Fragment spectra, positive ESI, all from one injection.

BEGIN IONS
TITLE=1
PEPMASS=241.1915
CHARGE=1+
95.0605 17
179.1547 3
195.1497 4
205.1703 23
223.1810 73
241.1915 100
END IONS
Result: C13H25N2O2+; most likely C13H24N2O2 as [M+H]+. No structure assigned. Retention time: 3.5 min.
Peak assignments: 95.0605 = C5H7N2+; 179.1547 = C11H19N2+; 195.1497 = C11H19N2O+; 205.1703 = C13H21N2+; 223.1810 = C13H23N2O+; 241.1915 = precursor

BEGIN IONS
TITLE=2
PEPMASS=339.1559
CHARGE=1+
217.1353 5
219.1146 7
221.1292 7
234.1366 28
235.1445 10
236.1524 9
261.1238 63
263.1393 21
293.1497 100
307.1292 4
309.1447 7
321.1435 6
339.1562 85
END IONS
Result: The ion is C16H23N2O6+. Retention time: 3.6 min.
Peak assignments: 221.1292 = C12H17N2O2+; 234.1366 = C13H18N2O2+•; 235.1445 = C13H19N2O2+; 261.1238 = C14H17N2O3+; 263.1393 = C14H19N2O3+; 293.1497 = C15H21N2O4+; 307.1292 = C15H19N2O5+; 309.1447 = C15H21N2O5+; 339.1562 = precursor

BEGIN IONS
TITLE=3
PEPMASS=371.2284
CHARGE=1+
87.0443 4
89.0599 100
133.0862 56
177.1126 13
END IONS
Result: [M+H]+ of C16H34O9: Octaethylene glycol, OCCOCCOCCOCCOCCOCCOCCOCCO. Likely class: Organooxygen compounds. Retention time: 3.6 min.
Peak assignments: 87.0443 = C4H7O2+; 89.0599 = C4H9O2+; 133.0862 = C6H13O3+; 177.1126 = C8H17O4+
Chance of each structure for C16H34O9 [M+H]+: Octaethylene glycol, OCCOCCOCCOCCOCCOCCOCCOCCO, p=92%; something else, p=8%

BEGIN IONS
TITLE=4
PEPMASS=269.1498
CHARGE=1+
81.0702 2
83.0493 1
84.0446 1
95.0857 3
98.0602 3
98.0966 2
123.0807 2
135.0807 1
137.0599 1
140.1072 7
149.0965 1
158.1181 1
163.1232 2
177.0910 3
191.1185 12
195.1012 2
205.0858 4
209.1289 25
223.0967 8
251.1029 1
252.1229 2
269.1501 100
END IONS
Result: Ion formula probably C13H21N2O4+. Retention time: 3.6 min.
Peak assignments: 81.0702 = C6H9+; 83.0493 = C5H7O+; 84.0446 = C4H6NO+; 95.0857 = C7H11+; 98.0602 = C5H8NO+; 98.0966 = C6H12N+; 123.0807 = C8H11O+; 135.0807 = C9H11O+; 137.0599 = C8H9O2+; 140.1072 = C8H14NO+; 149.0965 = C10H13O+; 158.1181 = C8H16NO2+; 163.1232 = C10H15N2+; 177.0910 = C11H13O2+; 191.1185 = C11H15N2O+; 195.1012 = C11H15O3+; 205.0858 = C12H13O3+; 209.1289 = C11H17N2O2+; 223.0967 = C12H15O4+; 252.1229 = C13H18NO4+; 269.1501 = precursor

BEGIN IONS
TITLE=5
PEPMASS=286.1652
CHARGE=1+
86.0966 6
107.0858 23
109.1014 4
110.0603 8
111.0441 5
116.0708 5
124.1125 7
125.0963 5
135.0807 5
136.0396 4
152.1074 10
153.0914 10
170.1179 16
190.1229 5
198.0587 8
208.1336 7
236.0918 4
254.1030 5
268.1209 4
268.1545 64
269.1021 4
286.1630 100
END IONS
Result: Unknown. Retention time: 3.6 min.

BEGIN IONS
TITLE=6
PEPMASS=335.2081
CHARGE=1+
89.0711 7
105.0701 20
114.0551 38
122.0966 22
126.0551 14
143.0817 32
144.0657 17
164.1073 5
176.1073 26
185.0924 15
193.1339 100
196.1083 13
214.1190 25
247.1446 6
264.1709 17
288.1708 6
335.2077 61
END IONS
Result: C17H27N4O3+; most likely C17H26N4O3 as [M+H]+. No structure assigned. Likely class: Carboxylic acids and derivatives. Retention time: 3.6 min.
Peak assignments: 89.0711 = C3H9N2O+; 105.0701 = C8H9+; 114.0551 = C5H8NO2+; 122.0966 = C8H12N+; 126.0551 = C6H8NO2+; 143.0817 = C6H11N2O2+; 144.0657 = C6H10NO3+; 164.1073 = C10H14NO+; 176.1073 = C11H14NO+; 185.0924 = C8H13N2O3+; 193.1339 = C11H17N2O+; 196.1083 = C9H14N3O2+; 214.1190 = C9H16N3O3+; 247.1446 = C14H19N2O2+; 264.1709 = C14H22N3O2+; 288.1708 = C16H22N3O2+; 335.2077 = precursor
Chance of each structure for C17H26N4O3 [M+H]+: NCCC(=O)NCCC(=O)NCCC(=O)NCCc1ccccc1 (in silico), p=10%; something else, p=90%

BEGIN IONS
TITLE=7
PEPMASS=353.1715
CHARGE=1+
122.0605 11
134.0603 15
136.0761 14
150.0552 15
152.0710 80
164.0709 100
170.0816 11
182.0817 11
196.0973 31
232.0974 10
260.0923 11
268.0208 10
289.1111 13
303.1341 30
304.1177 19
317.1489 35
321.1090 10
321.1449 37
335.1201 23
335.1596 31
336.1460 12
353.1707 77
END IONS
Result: Ion formula probably C17H25N2O6+. Retention time: 3.6 min.
Peak assignments: 122.0605 = C7H8NO+; 134.0603 = C8H8NO+; 136.0761 = C8H10NO+; 150.0552 = C8H8NO2+; 152.0710 = C8H10NO2+; 164.0709 = C9H10NO2+; 170.0816 = C8H12NO3+; 182.0817 = C9H12NO3+; 196.0973 = C10H14NO3+; 232.0974 = C13H14NO3+; 260.0923 = C14H14NO4+; 303.1341 = C16H19N2O4+; 304.1177 = C16H18NO5+; 321.1449 = C16H21N2O5+; 353.1707 = precursor

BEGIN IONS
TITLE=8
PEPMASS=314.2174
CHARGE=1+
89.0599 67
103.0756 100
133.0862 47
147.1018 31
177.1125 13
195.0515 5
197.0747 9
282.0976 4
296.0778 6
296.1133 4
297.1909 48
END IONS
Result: C13H32NO7+; most likely C13H28O7 as [M+NH4]+. No structure assigned. Retention time: 3.7 min.
Peak assignments: 89.0599 = C4H9O2+; 103.0756 = C5H11O2+; 133.0862 = C6H13O3+; 147.1018 = C7H15O3+; 297.1909 = C13H29O7+
Chance of each structure for C13H28O7 [M+NH4]+: hexaethylene glycol monomethyl ether, COCCOCCOCCOCCOCCOCCO, p=46%; something else, p=54%

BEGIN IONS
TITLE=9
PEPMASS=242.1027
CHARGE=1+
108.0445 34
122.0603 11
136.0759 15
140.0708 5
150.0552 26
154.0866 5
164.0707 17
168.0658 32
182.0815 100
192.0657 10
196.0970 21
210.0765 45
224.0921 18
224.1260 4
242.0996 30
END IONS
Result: C11H16NO5+; most likely C11H15NO5 as [M+H]+. No structure assigned. Retention time: 3.7 min.
Peak assignments: 108.0445 = C6H6NO+; 122.0603 = C7H8NO+; 136.0759 = C8H10NO+; 140.0708 = C7H10NO2+; 150.0552 = C8H8NO2+; 154.0866 = C8H12NO2+; 164.0707 = C9H10NO2+; 168.0658 = C8H10NO3+; 182.0815 = C9H12NO3+; 192.0657 = C10H10NO3+; 196.0970 = C10H14NO3+; 210.0765 = C10H12NO4+; 224.0921 = C11H14NO4+

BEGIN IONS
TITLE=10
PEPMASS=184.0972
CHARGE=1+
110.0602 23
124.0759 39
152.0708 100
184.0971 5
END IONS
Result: The ion is C9H14NO3+. Retention time: 3.7 min.
Peak assignments: 110.0602 = C6H8NO+; 124.0759 = C7H10NO+; 152.0708 = C8H10NO2+; 184.0971 = precursor

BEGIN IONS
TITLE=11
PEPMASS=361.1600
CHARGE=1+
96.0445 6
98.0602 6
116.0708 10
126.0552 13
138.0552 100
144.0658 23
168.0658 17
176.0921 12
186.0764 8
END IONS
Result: Ion formula probably C15H25N2O8+. Retention time: 3.7 min.
Peak assignments: 96.0445 = C5H6NO+; 98.0602 = C5H8NO+; 116.0708 = C5H10NO2+; 126.0552 = C6H8NO2+; 138.0552 = C7H8NO2+; 144.0658 = C6H10NO3+; 168.0658 = C8H10NO3+; 176.0921 = C7H14NO4+; 186.0764 = C8H12NO4+
Chance of each structure: COC(=O)C(C)NC(=O)C(C)OC1C(O)C2COC(O2)C1NC(C)=O as [M+H]+ (in silico), p=9%; COC(=O)C(C)NC(=O)C(C)OC1C(O)C(CO)OC(O)C1NC(C)=O as [M+H-H2O]+ (in silico), p=4%; something else, p=87%

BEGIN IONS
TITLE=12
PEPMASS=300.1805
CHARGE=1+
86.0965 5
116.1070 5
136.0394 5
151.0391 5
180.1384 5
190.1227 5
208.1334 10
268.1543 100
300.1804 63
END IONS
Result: The ion is C15H26NO5+. Retention time: 3.7 min.
Peak assignments: 86.0965 = C5H12N+; 116.1070 = C6H14NO+; 136.0394 = C7H6NO2+; 151.0391 = C8H7O3+; 180.1384 = C11H18NO+; 190.1227 = C12H16NO+; 208.1334 = C12H18NO2+; 268.1543 = C14H22NO4+; 300.1804 = precursor

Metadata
Source given for the study: environmental samples
Instrument: Q Exactive
Study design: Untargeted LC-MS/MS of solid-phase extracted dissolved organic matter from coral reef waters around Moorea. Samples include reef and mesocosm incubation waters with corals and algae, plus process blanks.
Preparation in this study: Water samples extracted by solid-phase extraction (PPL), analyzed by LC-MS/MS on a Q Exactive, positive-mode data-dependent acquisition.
Extract: solid-phase extraction (PPL)
Setting: coral reef, Moorea
Material: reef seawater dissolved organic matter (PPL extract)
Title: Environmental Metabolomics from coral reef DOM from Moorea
